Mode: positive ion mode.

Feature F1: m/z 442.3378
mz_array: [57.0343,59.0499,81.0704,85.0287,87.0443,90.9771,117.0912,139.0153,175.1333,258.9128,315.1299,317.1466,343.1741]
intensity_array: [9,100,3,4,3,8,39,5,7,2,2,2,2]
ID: PPG (7), CC(O)COC(C)COC(C)COC(C)COC(C)COC(C)COC(C)CO or a close isomer (C21H44O8, [M+NH4]+). Class: Organooxygen compounds. Retention time: 26.9 min.
Ranked candidates for C21H44O8 [M+NH4]+: PPG (7), CC(O)COC(C)COC(C)COC(C)COC(C)COC(C)COC(C)CO, p=33%; CC(O)COCC(C)OCC(C)OCC(C)OCC(C)OCC(C)OCC(C)O, p=6%; none of these, p=61%
Peaks: 175.1333 C9H19O3+; 117.0912 C6H13O2+; 85.0287 C4H5O2+; 59.0499 C3H7O+; 57.0343 C3H5O+

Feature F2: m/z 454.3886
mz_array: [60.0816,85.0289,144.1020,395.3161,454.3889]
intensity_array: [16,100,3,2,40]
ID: acylcarnitine; CAR 20:1; C27H51NO4; [M+H]+. Retention time: 26.7 min.
Peaks: 454.3889 C27H52NO4+ precursor; 85.0289 C4H5O2+; 60.0816 C3H10N+

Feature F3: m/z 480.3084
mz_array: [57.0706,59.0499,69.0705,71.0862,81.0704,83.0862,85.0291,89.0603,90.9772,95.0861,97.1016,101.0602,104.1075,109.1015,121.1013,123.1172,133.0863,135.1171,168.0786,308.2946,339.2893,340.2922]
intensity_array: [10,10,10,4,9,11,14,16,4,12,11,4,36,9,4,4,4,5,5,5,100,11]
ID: Fragments are those of a lysophosphatidylethanolamine. Mass fits LPE 18:1, C23H46NO7P, as [M+H]+. Retention time: 26.6 min.
Peaks: 168.0786 C5H15NO3P+; 135.1171 C10H15+; 109.1015 C8H13+; 101.0602 C5H9O2+; 97.1016 C7H13+; 95.0861 C7H11+; 89.0603 C4H9O2+; 85.0291 C4H5O2+; 83.0862 C6H11+; 81.0704 C6H9+; 69.0705 C5H9+; 59.0499 C3H7O+; 57.0706 C4H9+

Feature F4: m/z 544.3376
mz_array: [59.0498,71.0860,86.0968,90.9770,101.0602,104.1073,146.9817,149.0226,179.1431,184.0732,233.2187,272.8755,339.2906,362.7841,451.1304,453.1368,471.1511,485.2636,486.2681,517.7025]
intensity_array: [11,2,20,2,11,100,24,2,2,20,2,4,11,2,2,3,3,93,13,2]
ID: C26H52NNaO7P+; most likely C26H52NO7P as [M+Na]+. No structure assigned. Class: Glycerophospholipids. Retention time: 26.5 min.
Peaks: 339.2906 C21H39O3+; 146.9817 C2H5NaO4P+; 104.1073 C5H14NO+; 101.0602 C5H9O2+; 86.0968 C5H12N+; 59.0498 C3H7O+

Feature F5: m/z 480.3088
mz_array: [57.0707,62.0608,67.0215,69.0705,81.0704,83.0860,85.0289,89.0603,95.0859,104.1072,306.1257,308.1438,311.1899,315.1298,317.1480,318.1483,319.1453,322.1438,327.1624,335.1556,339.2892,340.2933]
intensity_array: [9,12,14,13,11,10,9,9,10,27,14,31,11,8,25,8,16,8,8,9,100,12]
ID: Fragments are those of a lysophosphatidylethanolamine. Mass fits LPE 18:1, C23H46NO7P, as [M+H]+. Double-bond position and branching are not determined. Retention time: 26.9 min.
Peaks: 95.0859 C7H11+; 89.0603 C4H9O2+; 85.0289 C4H5O2+; 83.0860 C6H11+; 81.0704 C6H9+; 69.0705 C5H9+; 62.0608 C2H8NO+; 57.0707 C4H9+

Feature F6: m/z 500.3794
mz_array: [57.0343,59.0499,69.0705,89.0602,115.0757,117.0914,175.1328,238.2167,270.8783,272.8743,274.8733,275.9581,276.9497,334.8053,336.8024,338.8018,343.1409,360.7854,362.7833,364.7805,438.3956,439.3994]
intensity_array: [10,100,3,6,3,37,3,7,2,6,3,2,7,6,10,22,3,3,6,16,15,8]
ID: PPG (8), CC(O)COC(C)COC(C)COC(C)COC(C)COC(C)COC(C)COC(C)CO or a close isomer (C24H50O9, [M+NH4]+). Retention time: 26.5 min.
Ranked candidates for C24H50O9 [M+NH4]+: PPG (8), CC(O)COC(C)COC(C)COC(C)COC(C)COC(C)COC(C)COC(C)CO, p=36%; CC(O)COC(C)COC(C)COC(C)COCC(C)OCC(C)OCC(C)OCC(C)O, p=10%; none of these, p=54%
Peaks: 238.2167 C15H28NO+; 117.0914 C6H13O2+; 89.0602 C4H9O2+; 59.0499 C3H7O+; 57.0343 C3H5O+

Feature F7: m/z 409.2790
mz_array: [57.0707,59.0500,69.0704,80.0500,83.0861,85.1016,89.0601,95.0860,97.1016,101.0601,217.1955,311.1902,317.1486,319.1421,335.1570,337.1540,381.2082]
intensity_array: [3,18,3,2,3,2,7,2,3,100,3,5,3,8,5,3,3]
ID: C20H41O8+; most likely C20H40O8 as [M+H]+. No structure assigned. Class: Carboxylic acids and derivatives. Retention time: 26.8 min.
Peaks: 101.0601 C5H9O2+; 89.0601 C4H9O2+; 59.0500 C3H7O+

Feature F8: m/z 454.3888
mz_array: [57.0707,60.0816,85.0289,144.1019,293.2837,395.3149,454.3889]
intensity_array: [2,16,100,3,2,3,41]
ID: CAR 20:1, C27H51NO4, [M+H]+; acylcarnitine by its class-specific fragments. Retention time: 26.8 min.
Peaks: 454.3889 C27H52NO4+ precursor; 85.0289 C4H5O2+; 60.0816 C3H10N+

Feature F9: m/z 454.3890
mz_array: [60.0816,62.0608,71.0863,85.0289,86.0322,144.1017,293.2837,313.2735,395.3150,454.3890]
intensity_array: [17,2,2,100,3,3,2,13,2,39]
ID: [M+H]+ of CAR 20:1, C27H51NO4 (rule-based lipid annotation). The chain is known only by its carbons and double bonds. Retention time: 26.5 min.
Peaks: 454.3890 C27H52NO4+ precursor; 85.0289 C4H5O2+; 60.0816 C3H10N+

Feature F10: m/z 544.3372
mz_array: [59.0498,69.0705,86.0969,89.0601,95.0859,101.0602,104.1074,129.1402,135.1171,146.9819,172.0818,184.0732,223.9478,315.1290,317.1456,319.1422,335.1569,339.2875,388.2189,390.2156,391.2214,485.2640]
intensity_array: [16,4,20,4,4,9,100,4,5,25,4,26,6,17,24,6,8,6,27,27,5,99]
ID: Level 3: C26H52NO7P | [M+Na]+ | LPC 18:1 or isomer. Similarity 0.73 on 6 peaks. Retention time: 27.0 min.
Peaks: 485.2640 C23H43NaO7P+ (C3H9N lost); 339.2875 C19H40NaO3+; 146.9819 C2H5NaO4P+; 135.1171 C10H15+; 104.1074 C5H14NO+; 95.0859 C7H11+; 86.0969 C5H12N+

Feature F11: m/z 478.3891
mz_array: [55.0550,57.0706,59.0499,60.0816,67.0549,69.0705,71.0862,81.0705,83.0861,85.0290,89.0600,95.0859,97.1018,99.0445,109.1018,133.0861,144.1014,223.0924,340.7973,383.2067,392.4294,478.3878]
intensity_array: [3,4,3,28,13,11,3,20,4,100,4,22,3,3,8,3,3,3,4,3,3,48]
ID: Ion formula C29H52NO4+; adduct and structure open. Retention time: 26.5 min.
Peaks: 478.3878 C29H52NO4+ precursor; 109.1018 C8H13+; 95.0859 C7H11+; 85.0290 C4H5O2+; 83.0861 C6H11+; 81.0705 C6H9+; 69.0705 C5H9+; 67.0549 C5H7+; 60.0816 C3H10N+

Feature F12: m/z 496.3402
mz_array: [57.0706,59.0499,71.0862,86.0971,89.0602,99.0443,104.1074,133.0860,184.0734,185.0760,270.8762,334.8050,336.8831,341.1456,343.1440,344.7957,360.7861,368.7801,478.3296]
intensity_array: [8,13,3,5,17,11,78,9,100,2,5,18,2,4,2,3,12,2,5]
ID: Lipid: LPC 16:0 (C24H50NO7P, [M+H]+). The spectrum gives chain length, not branching or attachment site. Retention time: 26.5 min.
Peaks: 478.3296 C24H49NO6P+ (H2O lost); 184.0734 C5H15NO4P+; 104.1074 C5H14NO+; 99.0443 C5H7O2+; 86.0971 C5H12N+; 59.0499 C3H7O+; 57.0706 C4H9+

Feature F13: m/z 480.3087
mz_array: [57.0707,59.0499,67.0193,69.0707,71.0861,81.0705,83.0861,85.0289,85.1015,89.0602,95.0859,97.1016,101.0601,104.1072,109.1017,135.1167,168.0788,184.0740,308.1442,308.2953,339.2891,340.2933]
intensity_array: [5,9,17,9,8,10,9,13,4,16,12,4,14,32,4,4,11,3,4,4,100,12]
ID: Level 3: LPE 18:1 | C23H46NO7P | [M+H]+. Retention time: 26.7 min.
Peaks: 168.0788 C5H15NO3P+; 135.1167 C10H15+; 101.0601 C5H9O2+; 97.1016 C7H13+; 95.0859 C7H11+; 89.0602 C4H9O2+; 85.0289 C4H5O2+; 83.0861 C6H11+; 81.0705 C6H9+; 71.0861 C5H11+; 69.0707 C5H9+; 59.0499 C3H7O+; 57.0707 C4H9+

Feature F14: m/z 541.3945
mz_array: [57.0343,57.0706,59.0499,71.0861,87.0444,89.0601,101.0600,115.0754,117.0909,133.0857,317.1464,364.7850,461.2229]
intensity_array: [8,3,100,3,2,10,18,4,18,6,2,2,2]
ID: PPG (9), CC(O)COC(C)COC(C)COC(C)COC(C)COC(C)COC(C)COC(C)COC(C)CO or a close isomer (C27H56O10, [M+H]+). Retention time: 26.8 min.
Ranked candidates for C27H56O10 [M+H]+: PPG (9), CC(O)COC(C)COC(C)COC(C)COC(C)COC(C)COC(C)COC(C)COC(C)CO, p=46%; none of these, p=54%
Peaks: 133.0857 C6H13O3+; 117.0909 C6H13O2+; 101.0600 C5H9O2+; 89.0601 C4H9O2+; 59.0499 C3H7O+; 57.0343 C3H5O+

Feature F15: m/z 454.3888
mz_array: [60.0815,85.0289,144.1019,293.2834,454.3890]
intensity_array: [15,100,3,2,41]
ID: Lipid: CAR 20:1 (C27H51NO4, [M+H]+). Double-bond position and branching are not determined. Retention time: 26.9 min.
Peaks: 454.3890 C27H52NO4+ precursor; 85.0289 C4H5O2+; 60.0815 C3H10N+

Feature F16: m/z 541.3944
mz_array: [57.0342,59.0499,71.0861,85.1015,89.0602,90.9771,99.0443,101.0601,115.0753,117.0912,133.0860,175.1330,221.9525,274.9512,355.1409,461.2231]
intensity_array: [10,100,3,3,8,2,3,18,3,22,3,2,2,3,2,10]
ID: PPG (9), CC(O)COC(C)COC(C)COC(C)COC(C)COC(C)COC(C)COC(C)COC(C)CO or a close isomer (C27H56O10, [M+H]+). Class: Organooxygen compounds. Retention time: 26.6 min.
Ranked candidates for C27H56O10 [M+H]+: PPG (9), CC(O)COC(C)COC(C)COC(C)COC(C)COC(C)COC(C)COC(C)COC(C)CO, p=46%; none of these, p=54%
Peaks: 117.0912 C6H13O2+; 101.0601 C5H9O2+; 89.0602 C4H9O2+; 59.0499 C3H7O+; 57.0342 C3H5O+

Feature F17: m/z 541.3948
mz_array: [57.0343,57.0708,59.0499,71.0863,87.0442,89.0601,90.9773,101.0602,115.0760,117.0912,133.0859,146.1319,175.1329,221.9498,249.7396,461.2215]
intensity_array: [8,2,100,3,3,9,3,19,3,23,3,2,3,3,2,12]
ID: PPG (9), CC(O)COC(C)COC(C)COC(C)COC(C)COC(C)COC(C)COC(C)COC(C)CO or a close isomer (C27H56O10, [M+H]+). Retention time: 26.7 min.
Ranked candidates for C27H56O10 [M+H]+: PPG (9), CC(O)COC(C)COC(C)COC(C)COC(C)COC(C)COC(C)COC(C)COC(C)CO, p=46%; none of these, p=54%
Peaks: 117.0912 C6H13O2+; 101.0602 C5H9O2+; 89.0601 C4H9O2+; 59.0499 C3H7O+; 57.0343 C3H5O+

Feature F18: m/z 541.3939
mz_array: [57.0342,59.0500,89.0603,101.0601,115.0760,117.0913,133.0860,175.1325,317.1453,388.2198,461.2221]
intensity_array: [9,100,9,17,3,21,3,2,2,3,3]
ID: PPG (9), CC(O)COC(C)COC(C)COC(C)COC(C)COC(C)COC(C)COC(C)COC(C)CO or a close isomer (C27H56O10, [M+H]+). Retention time: 26.9 min.
Ranked candidates for C27H56O10 [M+H]+: PPG (9), CC(O)COC(C)COC(C)COC(C)COC(C)COC(C)COC(C)COC(C)COC(C)CO, p=46%; none of these, p=54%
Peaks: 117.0913 C6H13O2+; 101.0601 C5H9O2+; 89.0603 C4H9O2+; 59.0500 C3H7O+; 57.0342 C3H5O+

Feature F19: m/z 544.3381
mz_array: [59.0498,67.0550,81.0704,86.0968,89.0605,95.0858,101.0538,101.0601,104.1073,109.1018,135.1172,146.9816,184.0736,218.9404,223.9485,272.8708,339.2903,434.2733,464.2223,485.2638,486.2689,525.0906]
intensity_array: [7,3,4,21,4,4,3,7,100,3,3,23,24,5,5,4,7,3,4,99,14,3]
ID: [M+Na]+ of C26H52NO7P. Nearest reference: LPC 18:1; the fit is partial. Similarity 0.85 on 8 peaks. Retention time: 26.7 min.
Peaks: 485.2638 C23H43NaO7P+ (C3H9N lost); 339.2903 C21H39O3+; 146.9816 C2H5NaO4P+; 135.1172 C10H15+; 109.1018 C8H13+; 104.1073 C5H14NO+; 95.0858 C7H11+; 86.0968 C5H12N+; 81.0704 C6H9+

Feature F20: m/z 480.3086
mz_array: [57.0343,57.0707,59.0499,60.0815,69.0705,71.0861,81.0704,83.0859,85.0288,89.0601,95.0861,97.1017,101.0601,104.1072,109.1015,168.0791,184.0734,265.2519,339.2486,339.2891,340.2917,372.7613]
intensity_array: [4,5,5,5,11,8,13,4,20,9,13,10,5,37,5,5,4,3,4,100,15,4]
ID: Level 3: LPE 18:1 | C23H46NO7P | [M+H]+. Double-bond position and branching are not determined. Retention time: 26.5 min.
Peaks: 168.0791 C5H15NO3P+; 109.1015 C8H13+; 101.0601 C5H9O2+; 97.1017 C7H13+; 95.0861 C7H11+; 89.0601 C4H9O2+; 85.0288 C4H5O2+; 83.0859 C6H11+; 81.0704 C6H9+; 71.0861 C5H11+; 69.0705 C5H9+; 59.0499 C3H7O+; 57.0707 C4H9+; 57.0343 C3H5O+

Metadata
Species: Vulcanidas insolatus
MS platform: Q Exactive
Preparation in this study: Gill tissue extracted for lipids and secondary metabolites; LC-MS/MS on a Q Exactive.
Sample: material: gill tissue
Data set: Bathymodiolus comp
Repository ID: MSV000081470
